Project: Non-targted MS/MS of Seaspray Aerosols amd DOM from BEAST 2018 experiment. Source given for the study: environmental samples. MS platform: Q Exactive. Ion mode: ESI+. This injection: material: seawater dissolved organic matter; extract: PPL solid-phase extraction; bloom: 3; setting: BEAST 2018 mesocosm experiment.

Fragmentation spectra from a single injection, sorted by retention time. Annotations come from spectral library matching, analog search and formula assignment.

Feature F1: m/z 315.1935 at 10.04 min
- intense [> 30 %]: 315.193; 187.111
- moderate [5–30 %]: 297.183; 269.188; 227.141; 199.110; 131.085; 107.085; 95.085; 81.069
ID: The ion is C20H27O3+. May be an in-source fragment.
Peak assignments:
81.069 = C6H9+
95.085 = C7H11+
107.085 = C8H11+
131.085 = C10H11+
187.111 = C13H15O+
199.110 = C14H15O+
227.141 = C16H19O+ (loss of C4H8O2)
269.188 = C19H25O+ (loss of CH2O2)
297.183 = C20H25O2+ (loss of H2O)
315.193 = C20H27O3+ precursor

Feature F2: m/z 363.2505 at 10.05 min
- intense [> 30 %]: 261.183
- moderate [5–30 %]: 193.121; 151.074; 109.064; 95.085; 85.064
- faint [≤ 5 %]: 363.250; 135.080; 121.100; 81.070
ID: The ion is C22H35O4+.
Peak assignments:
81.070 = C6H9+
85.064 = C5H9O+
95.085 = C7H11+
109.064 = C7H9O+
121.100 = C9H13+
135.080 = C9H11O+
151.074 = C9H11O2+
193.121 = C12H17O2+
261.183 = C17H25O2+
363.250 = C22H35O4+ precursor

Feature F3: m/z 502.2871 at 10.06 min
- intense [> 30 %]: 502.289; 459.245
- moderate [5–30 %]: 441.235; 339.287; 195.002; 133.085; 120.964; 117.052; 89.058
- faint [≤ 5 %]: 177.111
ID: Level 3: C23H46NO7P | [M+Na]+ | LPE 18:1 or isomer. (lysophosphatidylethanolamine).
Peak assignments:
195.002 = C3H9NaO6P+
339.287 = C21H39O3+
441.235 = C21H39NaO6P+ (loss of C2H7NO)
459.245 = C21H41NaO7P+ (loss of C2H5N)
502.289 = C23H46NNaO7P+ precursor

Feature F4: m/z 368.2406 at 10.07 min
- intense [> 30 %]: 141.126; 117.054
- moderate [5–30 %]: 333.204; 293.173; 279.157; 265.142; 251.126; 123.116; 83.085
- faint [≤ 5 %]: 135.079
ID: The ion is C20H34NO5+.
Peak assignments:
83.085 = C6H11+
117.054 = C5H9O3+
123.116 = C9H15+
135.079 = C9H11O+
141.126 = C9H17O+
251.126 = C14H19O4+
265.142 = C15H21O4+
279.157 = C16H23O4+ (loss of C4H11NO)
293.173 = C17H25O4+ (loss of C3H9NO)
333.204 = C20H29O4+ (loss of H2O + NH3)

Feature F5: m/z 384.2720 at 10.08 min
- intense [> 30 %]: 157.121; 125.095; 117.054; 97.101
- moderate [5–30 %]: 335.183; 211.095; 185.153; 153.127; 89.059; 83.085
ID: Ion C21H38NO5+, likely [M+NH4]+ of C21H34O5; structure open.
Peak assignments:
83.085 = C6H11+
97.101 = C7H13+
117.054 = C5H9O3+
125.095 = C8H13O+
153.127 = C10H17O+
157.121 = C9H17O2+
185.153 = C11H21O2+
211.095 = C11H15O4+

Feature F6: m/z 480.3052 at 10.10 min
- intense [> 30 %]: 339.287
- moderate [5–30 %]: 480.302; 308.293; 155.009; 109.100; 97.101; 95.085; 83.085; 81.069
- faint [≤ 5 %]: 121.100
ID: LPE 18:1, C23H46NO7P, [M+H]+; lysophosphatidylethanolamine by its class-specific fragments.
Peak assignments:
81.069 = C6H9+
83.085 = C6H11+
95.085 = C7H11+
97.101 = C7H13+
109.100 = C8H13+
121.100 = C9H13+
155.009 = C3H8O5P+
308.293 = C20H38NO+
339.287 = C21H39O3+
480.302 = C23H47NO7P+ precursor

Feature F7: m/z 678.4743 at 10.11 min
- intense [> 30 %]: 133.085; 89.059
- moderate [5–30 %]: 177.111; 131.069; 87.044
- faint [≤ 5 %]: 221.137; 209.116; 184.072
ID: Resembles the [M+NH4]+ spectrum of Nonoxynol-9 (CCCCCCCCCc1ccc(OCCOCCOCCOCCOCCOCCOCCOCCOCCO)cc1, m/z 634.4525); the precursor differs by +C2H4O. So [M+NH4]+ of C35H64O11. The scaffold is a hypothesis.
Peak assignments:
87.044 = C4H7O2+
89.059 = C4H9O2+
131.069 = C6H11O3+
133.085 = C6H13O3+
177.111 = C8H17O4+
209.116 = C12H17O3+
221.137 = C10H21O5+

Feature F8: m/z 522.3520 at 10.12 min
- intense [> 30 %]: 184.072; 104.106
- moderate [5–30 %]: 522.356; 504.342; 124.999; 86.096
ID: Level 3: LPC 18:1 | C26H52NO7P | [M+H]+.
Peak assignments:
86.096 = C5H12N+
104.106 = C5H14NO+
124.999 = C2H6O4P+
184.072 = C5H15NO4P+
504.342 = C26H51NO6P+ (loss of H2O)
522.356 = C26H53NO7P+ precursor

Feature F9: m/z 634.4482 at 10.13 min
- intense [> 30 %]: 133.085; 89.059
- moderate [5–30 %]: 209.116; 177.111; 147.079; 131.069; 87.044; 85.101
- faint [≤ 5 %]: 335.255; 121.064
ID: C33H60O10, [M+NH4]+: Nonoxynol-9 or an isomer (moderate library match). CCCCCCCCCc1ccc(OCCOCCOCCOCCOCCOCCOCCOCCOCCO)cc1.
Peak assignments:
85.101 = C6H13+
87.044 = C4H7O2+
89.059 = C4H9O2+
121.064 = C8H9O+
131.069 = C6H11O3+
133.085 = C6H13O3+
147.079 = C10H11O+
177.111 = C8H17O4+
209.116 = C12H17O3+
335.255 = C21H35O3+

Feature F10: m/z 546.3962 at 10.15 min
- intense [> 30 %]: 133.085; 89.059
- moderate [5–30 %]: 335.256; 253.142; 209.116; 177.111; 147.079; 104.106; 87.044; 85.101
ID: Ion C29H56NO8+, likely [M+NH4]+ of C29H52O8; structure open. Class: Benzene and substituted derivatives.
Ranked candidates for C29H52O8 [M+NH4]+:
CCCCCCC(C)(C)c1ccc(OCCOCCOCCOCCOCCOCCOCCO)cc1 (0.31)
CCCCCCCCCc1ccc(OCCOCCOCCOCCOCCOCCOCCO)cc1 (0.23)
none of these (0.46)
Peak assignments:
85.101 = C6H13+
87.044 = C4H7O2+
147.079 = C10H11O+
209.116 = C12H17O3+
253.142 = C14H21O4+

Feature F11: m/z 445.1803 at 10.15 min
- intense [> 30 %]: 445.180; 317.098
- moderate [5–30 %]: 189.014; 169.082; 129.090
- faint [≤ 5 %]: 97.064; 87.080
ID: Ion C22H30NaO8+, likely [M+Na]+ of C22H30O8; structure open.
Peak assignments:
87.080 = C5H11O+
97.064 = C6H9O+
129.090 = C7H13O2+
169.082 = C7H14NaO3+
189.014 = C8H6NaO4+
317.098 = C15H18NaO6+
445.180 = C22H30NaO8+ precursor

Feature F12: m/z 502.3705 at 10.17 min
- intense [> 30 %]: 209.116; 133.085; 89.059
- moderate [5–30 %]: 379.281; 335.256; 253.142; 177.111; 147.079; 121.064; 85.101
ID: Ion C27H52NO7+, likely [M+NH4]+ of C27H48O7; structure open. Class: Benzene and substituted derivatives.
Ranked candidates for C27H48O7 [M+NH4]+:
CCCCCCC(C)(C)c1ccc(OCCOCCOCCOCCOCCOCCO)cc1 (0.19)
CCCCCCCCCc1ccc(OCCOCCOCCOCCOCCOCCO)cc1 (0.11)
none of these (0.70)
Peak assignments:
85.101 = C6H13+
121.064 = C8H9O+
147.079 = C10H11O+
209.116 = C12H17O3+
253.142 = C14H21O4+

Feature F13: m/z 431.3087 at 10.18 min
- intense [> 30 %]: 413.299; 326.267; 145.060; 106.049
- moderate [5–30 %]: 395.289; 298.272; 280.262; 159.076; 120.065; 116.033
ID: Ion C22H43N2O6+, likely [M+H]+ of C22H42N2O6; structure open. Class: Carboxylic acids and derivatives.
Ranked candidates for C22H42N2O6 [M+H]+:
N-3-hydroxy-13-methyl-hexadecanoyl glycyl-serine, CC(C)CCCCCCCCCCCC(O)CC(=O)NCC(=O)NC(CO)C(=O)O (0.30)
CCCCCCCCCCCCCCC(O)CC(=O)NCC(=O)NC(CO)C(=O)O (in silico) (0.03)
CCCC(C)CCCCCCCCCC(O)CC(=O)NCC(=O)NC(CO)C(=O)O (0.03)
none of these (0.64)
Peak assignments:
106.049 = C3H8NO3+
116.033 = C4H6NO3+
120.065 = C4H10NO3+
145.060 = C5H9N2O3+
159.076 = C6H11N2O3+
280.262 = C18H34NO+
298.272 = C18H36NO2+
326.267 = C19H36NO3+
395.289 = C22H39N2O4+ (loss of 2 H2O)
413.299 = C22H41N2O5+ (loss of H2O)

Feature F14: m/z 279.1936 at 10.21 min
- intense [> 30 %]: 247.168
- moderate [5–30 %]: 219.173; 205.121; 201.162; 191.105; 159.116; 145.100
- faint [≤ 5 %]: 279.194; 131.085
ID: The ion is C17H27O3+.
Peak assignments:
131.085 = C10H11+
145.100 = C11H13+
159.116 = C12H15+
191.105 = C12H15O2+ (loss of C5H12O)
201.162 = C15H21+ (loss of C2H6O3)
205.121 = C13H17O2+ (loss of C4H10O)
219.173 = C15H23O+ (loss of C2H4O2)
247.168 = C16H23O2+ (loss of CH4O)
279.194 = C17H27O3+ precursor

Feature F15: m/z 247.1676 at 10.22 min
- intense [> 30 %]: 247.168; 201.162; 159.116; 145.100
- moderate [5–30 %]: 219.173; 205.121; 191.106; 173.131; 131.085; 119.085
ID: The ion is C16H23O2+. Possibly an in-source product of F14.
Peak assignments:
119.085 = C9H11+
131.085 = C10H11+
145.100 = C11H13+
159.116 = C12H15+ (loss of C4H8O2)
173.131 = C13H17+ (loss of C3H6O2)
191.106 = C12H15O2+ (loss of C4H8)
201.162 = C15H21+ (loss of CH2O2)
205.121 = C13H17O2+ (loss of C3H6)
219.173 = C15H23O+ (loss of CO)
247.168 = C16H23O2+ precursor

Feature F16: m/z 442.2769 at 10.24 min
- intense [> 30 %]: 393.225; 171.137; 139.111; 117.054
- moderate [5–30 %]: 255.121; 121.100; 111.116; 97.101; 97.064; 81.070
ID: The ion is C23H40NO7+.
Peak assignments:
81.070 = C6H9+
97.064 = C6H9O+
97.101 = C7H13+
111.116 = C8H15+
117.054 = C5H9O3+
121.100 = C9H13+
139.111 = C9H15O+
171.137 = C10H19O2+
255.121 = C13H19O5+
393.225 = C22H33O6+ (loss of CH7NO)

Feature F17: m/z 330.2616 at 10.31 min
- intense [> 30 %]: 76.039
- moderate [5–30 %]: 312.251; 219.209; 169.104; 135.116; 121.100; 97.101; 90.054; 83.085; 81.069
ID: [M+H]+ of C18H35NO4. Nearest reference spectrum 3-hydroxyhexadecanoyl glycine, CCCCCCCCCCCCCC(O)CC(=O)NCC(=O)O; the fit is partial, so an isomer is as likely. Chain, branch and double-bond positions are not determined.
Peak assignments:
76.039 = C2H6NO2+
81.069 = C6H9+
83.085 = C6H11+
97.101 = C7H13+
121.100 = C9H13+
135.116 = C10H15+
219.209 = C16H27+
312.251 = C18H34NO3+ (loss of H2O)

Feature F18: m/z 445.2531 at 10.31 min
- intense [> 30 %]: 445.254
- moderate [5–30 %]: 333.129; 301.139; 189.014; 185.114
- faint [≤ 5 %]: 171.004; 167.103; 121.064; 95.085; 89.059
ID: Ion C24H38NaO6+, likely [M+Na]+ of C24H38O6; structure open.
Peak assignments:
95.085 = C7H11+
121.064 = C8H9O+
167.103 = C8H16NaO2+
185.114 = C8H18NaO3+
189.014 = C8H6NaO4+
301.139 = C16H22NaO4+
333.129 = C16H22NaO6+
445.254 = C24H38NaO6+ precursor

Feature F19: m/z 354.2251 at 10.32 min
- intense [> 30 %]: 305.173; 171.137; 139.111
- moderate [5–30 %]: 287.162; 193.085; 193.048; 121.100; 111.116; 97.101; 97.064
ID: Ion C19H32NO5+, likely [M+NH4]+ of C19H28O5; structure open.
Peak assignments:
97.064 = C6H9O+
97.101 = C7H13+
111.116 = C8H15+
121.100 = C9H13+
139.111 = C9H15O+
171.137 = C10H19O2+
193.048 = C10H9O4+
193.085 = C11H13O3+
287.162 = C18H23O3+ (loss of CH9NO2)
305.173 = C18H25O4+ (loss of CH7NO)

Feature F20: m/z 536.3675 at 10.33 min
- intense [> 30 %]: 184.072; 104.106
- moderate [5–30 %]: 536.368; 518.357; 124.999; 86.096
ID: Level 3: LPC 19:1 | C27H54NO7P | [M+H]+.
Peak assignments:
86.096 = C5H12N+
104.106 = C5H14NO+
124.999 = C2H6O4P+
184.072 = C5H15NO4P+
518.357 = C27H53NO6P+ (loss of H2O)
536.368 = C27H55NO7P+ precursor

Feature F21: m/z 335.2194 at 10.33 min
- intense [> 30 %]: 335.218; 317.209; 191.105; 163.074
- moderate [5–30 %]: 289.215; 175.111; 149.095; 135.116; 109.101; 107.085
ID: Ion C20H31O4+, likely [M+H]+ of C20H30O4; structure open.
Peak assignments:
107.085 = C8H11+
109.101 = C8H13+
135.116 = C10H15+
149.095 = C10H13O+
163.074 = C10H11O2+
175.111 = C12H15O+
191.105 = C12H15O2+
289.215 = C19H29O2+ (loss of CH2O2)
317.209 = C20H29O3+ (loss of H2O)
335.218 = C20H31O4+ precursor

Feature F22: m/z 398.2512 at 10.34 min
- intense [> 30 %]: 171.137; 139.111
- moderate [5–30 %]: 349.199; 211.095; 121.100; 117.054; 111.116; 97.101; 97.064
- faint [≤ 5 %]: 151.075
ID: Ion C21H36NO6+, likely [M+NH4]+ of C21H32O6; structure open.
Peak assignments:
97.064 = C6H9O+
97.101 = C7H13+
111.116 = C8H15+
117.054 = C5H9O3+
121.100 = C9H13+
139.111 = C9H15O+
151.075 = C9H11O2+
171.137 = C10H19O2+
211.095 = C11H15O4+
349.199 = C20H29O5+ (loss of CH7NO)

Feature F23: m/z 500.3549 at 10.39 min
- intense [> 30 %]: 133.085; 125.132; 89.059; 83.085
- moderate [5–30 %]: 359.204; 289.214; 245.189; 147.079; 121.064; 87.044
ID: Ion C27H50NO7+, likely [M+NH4]+ of C27H46O7; structure open. Class: Benzene and substituted derivatives.
Peak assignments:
83.085 = C6H11+
87.044 = C4H7O2+
121.064 = C8H9O+
125.132 = C9H17+
147.079 = C10H11O+
245.189 = C17H25O+
359.204 = C18H31O7+

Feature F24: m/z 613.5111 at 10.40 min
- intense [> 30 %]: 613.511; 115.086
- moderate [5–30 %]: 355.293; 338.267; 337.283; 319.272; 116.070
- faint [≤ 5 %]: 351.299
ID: Ion C35H69N2O6+, likely [M+H]+ of C35H68N2O6; structure open. Class: Carboxylic acids and derivatives.
Ranked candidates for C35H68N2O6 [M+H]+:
CC(C)CCCCCCCCCC(O)CC(=O)OC(CCCCCCCCCC(C)C)CC(=O)NC(CCCN)C(=O)O (in silico) (0.14)
none of these (0.86)
Peak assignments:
115.086 = C5H11N2O+
116.070 = C5H10NO2+
319.272 = C20H35N2O+
337.283 = C20H37N2O2+
338.267 = C20H36NO3+
351.299 = C21H39N2O2+
355.293 = C20H39N2O3+
613.511 = C35H69N2O6+ precursor

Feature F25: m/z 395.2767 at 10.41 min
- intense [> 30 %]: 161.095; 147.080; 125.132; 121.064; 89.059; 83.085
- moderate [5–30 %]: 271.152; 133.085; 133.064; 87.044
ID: The ion is C23H39O5+.
Peak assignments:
83.085 = C6H11+
87.044 = C4H7O2+
121.064 = C8H9O+
125.132 = C9H17+
133.064 = C9H9O+
147.080 = C10H11O+
161.095 = C11H13O+
271.152 = C14H23O5+

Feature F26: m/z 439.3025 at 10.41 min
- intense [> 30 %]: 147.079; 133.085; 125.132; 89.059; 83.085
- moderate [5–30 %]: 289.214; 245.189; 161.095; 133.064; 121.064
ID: The ion is C25H43O6+.
Peak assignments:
83.085 = C6H11+
121.064 = C8H9O+
125.132 = C9H17+
133.064 = C9H9O+
147.079 = C10H11O+
161.095 = C11H13O+
245.189 = C17H25O+
289.214 = C19H29O2+

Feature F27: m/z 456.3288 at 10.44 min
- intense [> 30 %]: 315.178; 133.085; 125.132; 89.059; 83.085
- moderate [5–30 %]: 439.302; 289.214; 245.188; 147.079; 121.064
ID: Ion C25H46NO6+, likely [M+NH4]+ of C25H42O6; structure open. Class: Benzene and substituted derivatives.
Peak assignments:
83.085 = C6H11+
121.064 = C8H9O+
125.132 = C9H17+
147.079 = C10H11O+
245.188 = C17H25O+
315.178 = C16H27O6+
439.302 = C25H43O6+ (loss of NH3)

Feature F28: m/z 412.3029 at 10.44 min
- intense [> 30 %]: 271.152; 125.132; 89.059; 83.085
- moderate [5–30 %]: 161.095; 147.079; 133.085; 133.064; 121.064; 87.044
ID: The ion is C23H42NO5+.
Peak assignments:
83.085 = C6H11+
87.044 = C4H7O2+
121.064 = C8H9O+
125.132 = C9H17+
133.064 = C9H9O+
147.079 = C10H11O+
161.095 = C11H13O+
271.152 = C14H23O5+

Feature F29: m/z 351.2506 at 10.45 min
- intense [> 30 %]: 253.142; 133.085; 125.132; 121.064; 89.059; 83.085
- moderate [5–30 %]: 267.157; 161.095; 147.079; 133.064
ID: The ion is C21H35O4+.
Peak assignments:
83.085 = C6H11+
121.064 = C8H9O+
125.132 = C9H17+
133.064 = C9H9O+
147.079 = C10H11O+
161.095 = C11H13O+
253.142 = C14H21O4+ (loss of C7H14)
267.157 = C15H23O4+ (loss of C6H12)

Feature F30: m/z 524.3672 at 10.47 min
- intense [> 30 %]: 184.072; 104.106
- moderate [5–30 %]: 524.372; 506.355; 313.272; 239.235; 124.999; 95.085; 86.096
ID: Level 3: LPC 18:0 | C26H54NO7P | [M+H]+.
Peak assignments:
86.096 = C5H12N+
95.085 = C7H11+
104.106 = C5H14NO+
124.999 = C2H6O4P+
184.072 = C5H15NO4P+
239.235 = C16H31O+
313.272 = C19H37O3+
524.372 = C26H55NO7P+ precursor

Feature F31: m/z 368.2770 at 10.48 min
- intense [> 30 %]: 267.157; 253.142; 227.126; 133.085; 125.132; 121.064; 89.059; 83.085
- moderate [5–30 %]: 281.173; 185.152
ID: Ion C21H38NO4+, likely [M+NH4]+ of C21H34O4; structure open.
Peak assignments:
83.085 = C6H11+
121.064 = C8H9O+
125.132 = C9H17+
185.152 = C11H21O2+
227.126 = C12H19O4+
253.142 = C14H21O4+
267.157 = C15H23O4+
281.173 = C16H25O4+ (loss of C5H13N)

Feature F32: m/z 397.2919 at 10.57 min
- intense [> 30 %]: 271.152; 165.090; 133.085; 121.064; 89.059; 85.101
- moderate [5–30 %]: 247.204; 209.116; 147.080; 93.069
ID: The ion is C23H41O5+.
Peak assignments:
85.101 = C6H13+
93.069 = C7H9+
121.064 = C8H9O+
147.080 = C10H11O+
165.090 = C10H13O2+
209.116 = C12H17O3+
247.204 = C17H27O+
271.152 = C14H23O5+

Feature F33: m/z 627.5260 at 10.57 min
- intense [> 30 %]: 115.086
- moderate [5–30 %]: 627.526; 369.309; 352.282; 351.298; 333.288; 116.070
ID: Ion C36H71N2O6+, likely [M+H]+ of C36H70N2O6; structure open. Class: Carboxylic acids and derivatives.
Peak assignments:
115.086 = C5H11N2O+
116.070 = C5H10NO2+
333.288 = C21H37N2O+
351.298 = C21H39N2O2+
352.282 = C21H38NO3+
369.309 = C21H41N2O3+
627.526 = C36H71N2O6+ precursor

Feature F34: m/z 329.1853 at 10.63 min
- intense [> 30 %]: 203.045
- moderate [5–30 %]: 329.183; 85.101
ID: Ion C17H30O4P+, likely [M+H]+ of C17H29O4P; structure open. Class: Organic phosphoric acids and derivatives.
Ranked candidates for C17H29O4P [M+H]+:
CCCCCCCCCc1ccc(OP(=O)(OC)OC)cc1 (in silico) (0.10)
none of these (0.90)
Peak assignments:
85.101 = C6H13+
203.045 = C8H12O4P+
329.183 = C17H30O4P+ precursor

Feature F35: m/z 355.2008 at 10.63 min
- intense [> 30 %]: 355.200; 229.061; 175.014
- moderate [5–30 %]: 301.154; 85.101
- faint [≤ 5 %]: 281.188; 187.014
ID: Ion C19H32O4P+, likely [M+H]+ of C19H31O4P; structure open. Class: Organic phosphoric acids and derivatives.
Peak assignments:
85.101 = C6H13+
175.014 = C6H8O4P+
187.014 = C7H8O4P+
229.061 = C10H14O4P+
301.154 = C15H26O4P+ (loss of C4H6)
355.200 = C19H32O4P+ precursor

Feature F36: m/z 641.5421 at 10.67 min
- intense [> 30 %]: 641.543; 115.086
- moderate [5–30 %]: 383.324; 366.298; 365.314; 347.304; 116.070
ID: Ion C37H73N2O6+, likely [M+H]+ of C37H72N2O6; structure open.
Ranked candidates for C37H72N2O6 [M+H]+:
CC(C)CCCCCCCCCCCC(CC(=O)NC(CCCN)C(=O)O)OC(=O)CC(O)CCCCCCCCCC(C)C (in silico) (0.12)
CC(C)CCCCCCCCCCCC(O)CC(=O)NC(CCCN)C(=O)OC(CCCCCCCCCC(C)C)CC(=O)O (in silico) (0.04)
none of these (0.84)
Peak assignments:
115.086 = C5H11N2O+
116.070 = C5H10NO2+
347.304 = C22H39N2O+
365.314 = C22H41N2O2+
366.298 = C22H40NO3+
383.324 = C22H43N2O3+
641.543 = C37H73N2O6+ precursor

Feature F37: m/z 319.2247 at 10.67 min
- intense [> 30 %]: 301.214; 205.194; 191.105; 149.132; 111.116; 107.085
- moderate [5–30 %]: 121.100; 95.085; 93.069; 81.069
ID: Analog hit: FA 18:3;O | [M+H-H2O]+ | delta +42.0106 | +C2H2O. Ion formula C20H31O3+. The scaffold is a hypothesis.
Peak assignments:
81.069 = C6H9+
93.069 = C7H9+
95.085 = C7H11+
107.085 = C8H11+
121.100 = C9H13+
149.132 = C11H17+
191.105 = C12H15O2+
301.214 = C20H29O2+ (loss of H2O)

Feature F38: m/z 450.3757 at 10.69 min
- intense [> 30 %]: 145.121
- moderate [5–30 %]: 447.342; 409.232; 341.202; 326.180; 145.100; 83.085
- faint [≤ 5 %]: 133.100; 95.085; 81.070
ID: The ion is C24H52NO6+.
Peak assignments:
81.070 = C6H9+
83.085 = C6H11+
95.085 = C7H11+
133.100 = C10H13+
145.100 = C11H13+
145.121 = C8H17O2+
